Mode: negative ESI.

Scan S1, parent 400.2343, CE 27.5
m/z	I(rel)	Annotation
59.0139	2
60.9254	1
71.0138	15	C3H3O2-
85.0656	2
88.0403	48	C3H6NO2-
96.9930	1
99.0816	7	C6H11O-
115.0037	18	C4H3O4-
125.0968	3	C8H13O-
132.0303	6	C4H6NO4-
170.1184	5	C9H16NO2-
184.1350	2	C10H18NO2-
196.1314	1
221.7939	1
248.2019	2
266.2128	12	C16H28NO2-
279.9857	1
284.2230	2
285.2073	20	C16H29O4-
308.0205	1
356.2456	2
400.2343	100	precursor
Tentative composition C20H34NO7-. Likely class: Carboxylic acids and derivatives.

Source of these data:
Source given for the study: Coptis chinensis
Acquired on: Q Exactive
Title: Reference metabolome of Coptis chinensis, several tissues, redundant spectra removed
